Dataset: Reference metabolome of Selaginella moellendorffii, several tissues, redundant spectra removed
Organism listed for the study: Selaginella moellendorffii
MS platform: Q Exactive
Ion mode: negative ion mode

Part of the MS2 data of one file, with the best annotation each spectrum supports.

{"spectrum": 1, "ce": 27.5, "precursor_charge": "1-", "precursor": 247.1087, "peaks": [[175.0273, 39, "C9H5NO3-•"], [176.0351, 28, "C9H6NO3- (loss of C4H9N)"], [247.1087, 100, "C13H15N2O3- (precursor)"]]}
Result: Likely formula C13H16N2O3 ([M-H]-, ion C13H15N2O3-). Confidence 0.74.

{"spectrum": 2, "ce": 27.5, "precursor_charge": "1-", "precursor": 247.1184, "peaks": [[83.0502, 9, "C5H7O- (loss of C6H12O5)"], [85.0658, 7, "C5H9O- (loss of C6H10O5)"], [139.1123, 5, "C9H15O- (loss of C2H4O5)"], [167.1075, 14, "C10H15O2- (loss of CH4O4)"], [183.1027, 13, "C10H15O3- (loss of CH2O2 + H2O)"], [185.1181, 4, "C10H17O3- (loss of CH2O3)"], [201.1133, 34, "C10H17O4- (loss of CH2O2)"], [211.0981, 4, "C11H15O4- (loss of 2 H2O)"], [229.1080, 64, "C11H17O5- (loss of H2O)"], [247.1187, 100, "C11H19O6- (precursor)"]]}
Result: Ion formula C11H19O6-; adduct and structure open. Confidence 1.00.

{"spectrum": 3, "ce": 27.5, "precursor_charge": "1-", "precursor": 247.1187, "peaks": [[111.0815, 24, "C7H11O- (loss of C4H8O5)"], [139.1129, 46, "C9H15O- (loss of C2H4O5)"], [155.1076, 12, "C9H15O2- (loss of C2H4O4)"], [167.1080, 9, "C10H15O2- (loss of CH4O4)"], [173.0817, 19, "C8H13O4- (loss of C3H6O2)"], [185.1183, 36, "C10H17O3- (loss of CH2O3)"], [201.1133, 18, "C10H17O4- (loss of CH2O2)"], [211.0980, 8, "C11H15O4- (loss of 2 H2O)"], [229.1080, 17, "C11H17O5- (loss of H2O)"], [247.1186, 100, "C11H19O6- (precursor)"]]}
Result: Ion formula C11H19O6-; adduct and structure open. Confidence 1.00.

{"spectrum": 4, "ce": 27.5, "precursor_charge": "1-", "precursor": 247.1702, "peaks": [[190.1000, 100, "C12H14O2-•"], [247.1703, 64, "C16H23O2- (precursor)"]]}
Result: Likely formula C16H24O2 ([M-H]-, ion C16H23O2-). Confidence 0.92.
Possible structures for C16H24O2 [M-H]- (probability): 3',5'-Bis(tert-butyl)-4'-hydroxyacetophenone, CC(=O)c1cc(C(C)(C)C)c(O)c(C(C)(C)C)c1, p=11% | 7-tert-butyl-2,2,4-trimethyl-3,4-dihydrochromen-6-ol, CC1CC(C)(C)Oc2cc(C(C)(C)C)c(O)cc21, p=4% | something else, p=85%

{"spectrum": 5, "ce": 27.5, "precursor_charge": "1-", "precursor": 248.0927, "peaks": [[84.0454, 5, "C4H6NO- (loss of C9H8O3)"], [135.0451, 100, "C8H7O2- (loss of C5H7NO2)"], [248.0931, 16, "C13H14NO4- (precursor)"]]}
Result: Ion formula C13H14NO4-; adduct and structure open. Confidence 1.00.

{"spectrum": 6, "ce": 27.5, "precursor_charge": "1-", "precursor": 248.0927, "peaks": [[82.0297, 28, "C4H4NO- (loss of C9H10O3)"], [84.0453, 17, "C4H6NO- (loss of C9H8O3)"], [100.0403, 18, "C4H6NO2- (loss of C9H8O2)"], [119.0502, 14, "C8H7O- (loss of C5H7NO3)"], [128.0349, 5, "C5H6NO3- (loss of C8H8O)"], [135.0452, 100, "C8H7O2- (loss of C5H7NO2)"], [136.0767, 9, "C8H10NO- (loss of C5H4O3)"], [202.0870, 6, "C12H12NO2- (loss of CH2O2)"], [248.0928, 36, "C13H14NO4- (precursor)"]]}
Result: Ion formula C13H14NO4-; adduct and structure open. Confidence 1.00.

{"spectrum": 7, "ce": 27.5, "precursor_charge": "1-", "precursor": 249.1244, "peaks": [[74.0246, 7, "C2H4NO2- (loss of C11H13NO)"], [84.0454, 8, "C4H6NO- (loss of C9H11NO2)"], [91.0552, 18, "C7H7- (loss of C6H10N2O3)"], [99.0562, 10, "C4H7N2O- (loss of C9H10O2)"], [109.0408, 24, "C5H5N2O- (loss of C8H12O2)"], [127.0512, 93, "C5H7N2O2- (loss of C8H10O)"], [128.0352, 16, "C5H6NO3- (loss of C8H11N)"], [231.1137, 9, "C13H15N2O2- (loss of H2O)"], [249.1245, 100, "C13H17N2O3- (precursor)"]]}
Result: Likely formula C13H18N2O3 ([M-H]-, ion C13H17N2O3-). Likely class: Carboxylic acids and derivatives. Confidence 0.99.
Possible structures for C13H18N2O3 [M-H]- (probability): 2-amino-5-oxo-5-(2-phenylethylamino)pentanoic acid, NC(CCC(=O)NCCc1ccccc1)C(=O)O (in silico), p=18% | 5-amino-5-oxo-2-(2-phenylethylamino)pentanoic acid, NC(=O)CCC(NCCc1ccccc1)C(=O)O, p=4% | something else, p=78%

{"spectrum": 8, "ce": 27.5, "precursor_charge": "1-", "precursor": 249.1495, "peaks": [[83.0501, 100, "C5H7O- (loss of C10H14O2)"], [123.0816, 11, "C8H11O- (loss of C7H10O2)"], [149.0967, 10, "C10H13O- (loss of C5H8O2)"], [153.0921, 11, "C9H13O2- (loss of C6H8O)"], [187.1128, 26, "C13H15O- (loss of C2H6O2)"], [201.1283, 15, "C14H17O- (loss of CH4O2)"], [213.1283, 21, "C15H17O- (loss of 2 H2O)"], [219.1389, 58, "C14H19O2- (loss of CH2O)"], [231.1389, 87, "C15H19O2- (loss of H2O)"], [249.1491, 41, "C15H21O3- (precursor)"]]}
Result: Ion formula C15H21O3-; adduct and structure open. Confidence 1.00.

{"spectrum": 9, "ce": 27.5, "precursor_charge": "1-", "precursor": 249.1857, "peaks": [[59.0137, 8, "C2H3O2- (loss of C14H22)"], [205.1597, 100, "C14H21O- (loss of C2H4O)"], [249.1857, 82, "C16H25O2- (precursor)"]]}
Result: Likely formula C16H26O2 ([M-H]-, ion C16H25O2-). Confidence 0.98.
Possible structures for C16H26O2 [M-H]- (probability): Triton X-100, CC(C)(C)CC(C)(C)c1ccc(OCCO)cc1, p=15% | something else, p=85%

{"spectrum": 10, "ce": 27.5, "precursor_charge": "1-", "precursor": 250.0355, "peaks": [[160.0403, 41, "C9H6NO2- (loss of C2H2O4)"], [162.0558, 23, "C9H8NO2- (loss of C2O4)"], [163.0273, 4], [164.0352, 8, "C8H6NO3- (loss of C3H2O3)"], [188.0352, 46, "C10H6NO3- (loss of CH2O3)"], [191.0224, 51, "C9H5NO4-•"], [205.0381, 10], [206.0458, 100, "C10H8NO4- (loss of CO2)"]]}
Result: Likely formula C11H9NO6 ([M-H]-, ion C11H8NO6-). Confidence 0.98.
Possible structures for C11H9NO6 [M-H]- (probability): CC12OC(C)(C3=C1C(=O)NC3=O)C(C(=O)O)C2=O, p=32% | something else, p=68%

{"spectrum": 11, "ce": 27.5, "precursor_charge": "1-", "precursor": 250.0719, "peaks": [[93.0344, 67, "C6H5O- (loss of C6H7NO4)"], [121.0294, 100, "C7H5O2- (loss of C5H7NO3)"], [126.0554, 7, "C6H8NO2- (loss of C6H4O3)"], [150.0562, 14, "C8H8NO2- (loss of C4H4O3)"], [164.0353, 33, "C8H6NO3- (loss of C4H6O2)"], [178.0869, 11, "C10H12NO2- (loss of C2O3)"], [188.0713, 9, "C11H10NO2- (loss of CH2O3)"], [206.0823, 37, "C11H12NO3- (loss of CO2)"], [250.0720, 83, "C12H12NO5- (precursor)"]]}
Result: Likely formula C12H13NO5 ([M-H]-, ion C12H12NO5-). Confidence 0.99.

{"spectrum": 12, "ce": 27.5, "precursor_charge": "1-", "precursor": 250.0720, "peaks": [[71.0136, 9, "C3H3O2- (loss of C9H9NO3)"], [88.0403, 67, "C3H6NO2- (loss of C9H6O3)"], [91.0552, 8, "C7H7- (loss of C5H5NO5)"], [115.0036, 21, "C4H3O4- (loss of C8H9NO)"], [132.0301, 100, "C4H6NO4- (loss of C8H6O)"], [134.0611, 25, "C8H8NO- (loss of C4H4O4)"], [135.0450, 7, "C8H7O2- (loss of C4H5NO3)"], [206.0817, 14, "C11H12NO3- (loss of CO2)"], [250.0722, 32, "C12H12NO5- (precursor)"]]}
Result: Ion formula C12H12NO5-; adduct and structure open. Confidence 1.00.

{"spectrum": 13, "ce": 27.5, "precursor_charge": "1-", "precursor": 250.1083, "peaks": [[82.0297, 69, "C4H4NO- (loss of C9H12O3)"], [85.0294, 9, "C4H5O2- (loss of C9H11NO2)"], [100.0403, 100, "C4H6NO2- (loss of C9H10O2)"], [129.0193, 7, "C5H5O4- (loss of C8H11N)"], [204.1028, 16, "C12H14NO2- (loss of CH2O2)"], [232.0980, 15, "C13H14NO3- (loss of H2O)"], [250.1083, 64, "C13H16NO4- (precursor)"]]}
Result: Ion formula C13H16NO4-; adduct and structure open. Confidence 1.00.

{"spectrum": 14, "ce": 27.5, "precursor_charge": "1-", "precursor": 250.1084, "peaks": [[82.0297, 80, "C4H4NO- (loss of C9H12O3)"], [85.0295, 10, "C4H5O2- (loss of C9H11NO2)"], [100.0404, 100, "C4H6NO2- (loss of C9H10O2)"], [129.0191, 8, "C5H5O4- (loss of C8H11N)"], [204.1034, 16, "C12H14NO2- (loss of CH2O2)"], [232.0980, 13, "C13H14NO3- (loss of H2O)"], [250.1086, 68, "C13H16NO4- (precursor)"]]}
Result: Ion formula C13H16NO4-; adduct and structure open. Confidence 1.00.

{"spectrum": 15, "ce": 27.5, "precursor_charge": "1-", "precursor": 251.0560, "peaks": [[87.0087, 11, "C3H3O3- (loss of C9H8O3)"], [105.0192, 100, "C3H5O4- (loss of C9H6O2)"], [119.0501, 61, "C8H7O- (loss of C4H4O5)"], [145.0294, 17, "C9H5O2- (loss of C3H6O4)"], [163.0400, 85, "C9H7O3- (loss of C3H4O3)"]]}
Result: Likely formula C12H12O6 ([M-H]-, ion C12H11O6-). Likely class: Cinnamic acids and derivatives. Confidence 1.00.
Possible structures for C12H12O6 [M-H]- (probability): O=C(C=Cc1ccc(O)cc1)OC(CO)C(=O)O, p=28% | O=C(C=Cc1ccc(O)cc1)OC(=O)C(O)CO (in silico), p=3% | something else, p=69%

{"spectrum": 16, "ce": 27.5, "precursor_charge": "1-", "precursor": 251.0671, "peaks": [[85.0294, 8, "C4H5O2- (loss of C7H6N2O3)"], [120.9967, 17], [121.0406, 100, "C6H5N2O- (loss of C5H6O4)"], [122.0247, 23, "C6H4NO2- (loss of C5H7NO3)"], [145.0769, 13, "C9H9N2- (loss of C2H2O5)"], [163.0433, 16], [189.0674, 28, "C10H9N2O2- (loss of CH2O3)"], [207.0776, 35, "C10H11N2O3- (loss of CO2)"], [251.0654, 42, "C11H11N2O5- (precursor)"]]}
Result: Likely formula C11H12N2O5 ([M-H]-, ion C11H11N2O5-). Likely class: Carboxylic acids and derivatives. Confidence 1.00.
Possible structures for C11H12N2O5 [M-H]- (probability): 2-(pyridine-4-carbonylamino)pentanedioic acid, O=C(O)CCC(NC(=O)c1ccncc1)C(=O)O, p=40% | 2-(pyridine-3-carbonylamino)pentanedioic acid, O=C(O)CCC(NC(=O)c1cccnc1)C(=O)O, p=24% | 2-(pyridine-2-carbonylamino)pentanedioic acid, O=C(O)CCC(NC(=O)c1ccccn1)C(=O)O, p=17% | 2-[formyl(pyridin-3-yl)amino]pentanedioic acid, O=CN(c1cccnc1)C(CCC(=O)O)C(=O)O, p=4% | something else, p=15%

{"spectrum": 17, "ce": 27.5, "precursor_charge": "1-", "precursor": 251.0674, "peaks": [[71.0137, 25, "C3H3O2- (loss of C8H8N2O3)"], [92.0505, 49, "C6H6N- (loss of C5H5NO5)"], [115.0037, 33, "C4H3O4- (loss of C7H8N2O)"], [117.0457, 77, "C7H5N2- (loss of C4H6O5)"], [135.0565, 100, "C7H7N2O- (loss of C4H4O4)"], [136.0404, 17, "C7H6NO2- (loss of C4H5NO3)"], [163.0431, 12], [163.0885, 15, "C9H11N2O- (loss of C2O4)"], [207.0777, 27, "C10H11N2O3- (loss of CO2)"], [251.0674, 64, "C11H11N2O5- (precursor)"]]}
Result: Ion formula C11H11N2O5-; adduct and structure open. Likely class: Carboxylic acids and derivatives. Confidence 1.00.

{"spectrum": 18, "ce": 27.5, "precursor_charge": "1-", "precursor": 251.1289, "peaks": [[59.0137, 16, "C2H3O2- (loss of C12H16O2)"], [92.8666, 5], [109.0291, 5, "C6H5O2- (loss of C8H14O2)"], [136.0529, 18, "C8H8O2-•"], [149.0972, 18, "C10H13O- (loss of C4H6O3)"], [189.1288, 29, "C13H17O- (loss of CH2O3)"], [205.1234, 6, "C13H17O2- (loss of CH2O2)"], [207.1390, 24, "C13H19O2- (loss of CO2)"], [233.1183, 17, "C14H17O3- (loss of H2O)"], [251.1294, 100, "C14H19O4- (precursor)"]]}
Result: Ion formula C14H19O4-; adduct and structure open. Confidence 1.00.

{"spectrum": 19, "ce": 27.5, "precursor_charge": "1-", "precursor": 251.1289, "peaks": [[63.0894, 3], [110.0371, 15, "C6H6O2-•"], [116.9285, 4], [142.0268, 4], [190.8520, 3], [207.1388, 25, "C13H19O2- (loss of CO2)"], [233.1183, 60, "C14H17O3- (loss of H2O)"], [251.1288, 100, "C14H19O4- (precursor)"]]}
Result: Ion formula C14H19O4-; adduct and structure open. Confidence 1.00.

{"spectrum": 20, "ce": 27.5, "precursor_charge": "1-", "precursor": 251.1399, "peaks": [[58.0298, 10, "C2H4NO- (loss of C11H15NO2)"], [112.0766, 7, "C6H10NO- (loss of C7H9NO2)"], [120.9961, 2], [121.0295, 25, "C7H5O2- (loss of C6H14N2O)"], [129.1032, 40, "C6H13N2O- (loss of C7H6O2)"], [137.0610, 4, "C8H9O2- (loss of C5H10N2O)"], [163.0428, 3], [189.0389, 2], [207.0502, 4], [251.1400, 100, "C13H19N2O3- (precursor)"]]}
Result: Ion formula C13H19N2O3-; adduct and structure open. Likely class: Phenols. Confidence 1.00.

{"spectrum": 21, "ce": 27.5, "precursor_charge": "1-", "precursor": 251.1651, "peaks": [[99.0814, 100, "C6H11O- (loss of C9H12O2)"], [107.0866, 12, "C8H11- (loss of C7H12O3)"], [151.0762, 8, "C9H11O2- (loss of C6H12O)"], [251.1656, 79, "C15H23O3- (precursor)"]]}
Result: Likely formula C15H24O3 ([M-H]-, ion C15H23O3-). Confidence 0.93.
Possible structures for C15H24O3 [M-H]- (probability): 4-(6-methyl-4-oxoheptan-2-yl)cyclohexene-1-carboxylic acid, CC(C)CC(=O)CC(C)C1CC=C(C(=O)O)CC1, p=46% | CC1=CC(=O)C(C(C)(O)CC(=O)CC(C)C)CC1 (in silico), p=4% | something else, p=50%

{"spectrum": 22, "ce": 27.5, "precursor_charge": "1-", "precursor": 251.1652, "peaks": [[50.8964, 5], [57.0345, 52, "C3H5O- (loss of C12H18O2)"], [61.0924, 6], [79.9634, 6], [116.9289, 7], [204.0303, 6], [207.1756, 26, "C14H23O- (loss of CO2)"], [251.1656, 100, "C15H23O3- (precursor)"]]}
Result: Likely formula C15H24O3 ([M-H]-, ion C15H23O3-). Confidence 0.97.
Possible structures for C15H24O3 [M-H]- (probability): tricinonoic acid, C=C(C=CC(CCC(C)=O)C(C)C)CCC(=O)O, p=42% | 7-methylidene-10-oxo-4-propan-2-ylundec-5-enoic acid, C=C(C=CC(CCC(=O)O)C(C)C)CCC(C)=O, p=7% | something else, p=51%

{"spectrum": 23, "ce": 27.5, "precursor_charge": "1-", "precursor": 252.0987, "peaks": [[58.0409, 24], [71.0138, 57, "C3H3O2- (loss of C8H11N3O2)"], [97.0293, 99, "C5H5O2- (loss of C6H9N3O2)"], [125.0606, 72, "C7H9O2- (loss of C4H5N3O2)"], [147.0922, 10, "C9H11N2- (loss of C2H3NO4)"], [164.1193, 12, "C9H14N3- (loss of C2O4)"], [166.0868, 12, "C9H12NO2- (loss of C2H2N2O2)"], [169.0502, 11, "C8H9O4- (loss of C3H5N3)"], [208.1092, 100, "C10H14N3O2- (loss of CO2)"], [252.0989, 41, "C11H14N3O4- (precursor)"]]}
Result: Likely formula C11H15N3O4 ([M-H]-, ion C11H14N3O4-). Confidence 0.95.
Possible structures for C11H15N3O4 [M-H]- (probability): CC1=CC(CC(C(=O)O)C2CN=C(N)N2)OC1=O, p=43% | CC1CC2C3N=C(N)NC24C(O3)C(=O)OC1C4O, p=4% | something else, p=53%

{"spectrum": 24, "ce": 27.5, "precursor_charge": "1-", "precursor": 252.0989, "peaks": [[58.0410, 20], [71.0137, 53, "C3H3O2- (loss of C8H11N3O2)"], [97.0294, 100, "C5H5O2- (loss of C6H9N3O2)"], [125.0607, 66, "C7H9O2- (loss of C4H5N3O2)"], [147.0925, 10, "C9H11N2- (loss of C2H3NO4)"], [149.0606, 13, "C9H9O2- (loss of C2H5N3O2)"], [164.1190, 10, "C9H14N3- (loss of C2O4)"], [166.0874, 16, "C9H12NO2- (loss of C2H2N2O2)"], [208.1092, 97, "C10H14N3O2- (loss of CO2)"], [252.0991, 34, "C11H14N3O4- (precursor)"]]}
Result: Likely formula C11H15N3O4 ([M-H]-, ion C11H14N3O4-). Confidence 0.95.
Possible structures for C11H15N3O4 [M-H]- (probability): CC1=CC(CC(C(=O)O)C2CN=C(N)N2)OC1=O, p=43% | CC1CC2C3N=C(N)NC24C(O3)C(=O)OC1C4O, p=4% | something else, p=53%

{"spectrum": 25, "ce": 27.5, "precursor_charge": "1-", "precursor": 253.0352, "peaks": [[122.0373, 10, "C7H6O2-•"], [123.0450, 84, "C7H7O2- (loss of C4H2O5)"], [145.0295, 9, "C9H5O2- (loss of C2H4O5)"], [146.0373, 4], [147.0451, 11, "C9H7O2- (loss of C2H2O5)"], [150.0320, 4], [165.0555, 100, "C9H9O3- (loss of C2O4)"]]}
Result: Likely formula C11H10O7 ([M-H]-, ion C11H9O7-). Confidence 0.99.

{"spectrum": 26, "ce": 27.5, "precursor_charge": "1-", "precursor": 253.0352, "peaks": [[122.0372, 12, "C7H6O2-•"], [123.0451, 78, "C7H7O2- (loss of C4H2O5)"], [145.0295, 8, "C9H5O2- (loss of C2H4O5)"], [147.0451, 16, "C9H7O2- (loss of C2H2O5)"], [150.0317, 5], [165.0555, 100, "C9H9O3- (loss of C2O4)"]]}
Result: Likely formula C11H10O7 ([M-H]-, ion C11H9O7-). Confidence 0.99.

{"spectrum": 27, "ce": 27.5, "precursor_charge": "1-", "precursor": 253.1080, "peaks": [[57.0345, 26, "C3H5O- (loss of C10H12O4)"], [83.0501, 13, "C5H7O- (loss of C8H10O4)"], [136.0404, 4], [137.0442, 8], [151.0766, 5, "C9H11O2- (loss of C4H6O3)"], [165.1283, 100, "C11H17O- (loss of C2O4)"], [188.0413, 4], [191.1071, 5], [209.1183, 26, "C12H17O3- (loss of CO2)"], [253.1080, 47, "C13H17O5- (precursor)"]]}
Result: Likely formula C13H18O5 ([M-H]-, ion C13H17O5-). Confidence 0.97.
Possible structures for C13H18O5 [M-H]- (probability): CC(=O)CCCCCC1OC(=O)C(C)=C1C(=O)O (in silico), p=8% | 2-(cyclopentylmethylidene)-3-(2-oxopropyl)butanedioic acid, CC(=O)CC(C(=O)O)C(=CC1CCCC1)C(=O)O, p=7% | 2-cyclopentyl-3-methylidene-2-(2-oxopropyl)butanedioic acid, C=C(C(=O)O)C(CC(C)=O)(C(=O)O)C1CCCC1, p=5% | something else, p=80%

{"spectrum": 28, "ce": 27.5, "precursor_charge": "1-", "precursor": 253.1444, "peaks": [[59.0137, 16, "C2H3O2- (loss of C12H18O2)"], [71.0138, 3, "C3H3O2- (loss of C11H18O2)"], [97.0291, 5, "C5H5O2- (loss of C9H16O2)"], [139.0765, 5, "C8H11O2- (loss of C6H10O2)"], [149.0968, 3, "C10H13O- (loss of C4H8O3)"], [151.1125, 15, "C10H15O- (loss of C4H6O3)"], [165.0908, 4], [207.1394, 22, "C13H19O2- (loss of CH2O2)"], [253.1446, 100, "C14H21O4- (precursor)"]]}
Result: Ion formula C14H21O4-; adduct and structure open. Confidence 0.99.

{"spectrum": 29, "ce": 27.5, "precursor_charge": "1-", "precursor": 253.1445, "peaks": [[59.0138, 100, "C2H3O2- (loss of C12H18O2)"], [193.1234, 8, "C12H17O2- (loss of C2H4O2)"], [253.1443, 41, "C14H21O4- (precursor)"]]}
Result: Ion formula C14H21O4-; adduct and structure open. Confidence 1.00.

{"spectrum": 30, "ce": 27.5, "precursor_charge": "1-", "precursor": 253.1808, "peaks": [[59.0136, 1, "C2H3O2- (loss of C13H22O)"], [125.0970, 2, "C8H13O- (loss of C7H12O2)"], [141.1272, 1], [171.1393, 4, "C10H19O2- (loss of C5H6O)"], [207.0715, 1], [209.1924, 1, "C14H25O- (loss of CO2)"], [253.1808, 100, "C15H25O3- (precursor)"]]}
Result: Ion formula C15H25O3-; adduct and structure open. Confidence 0.99.
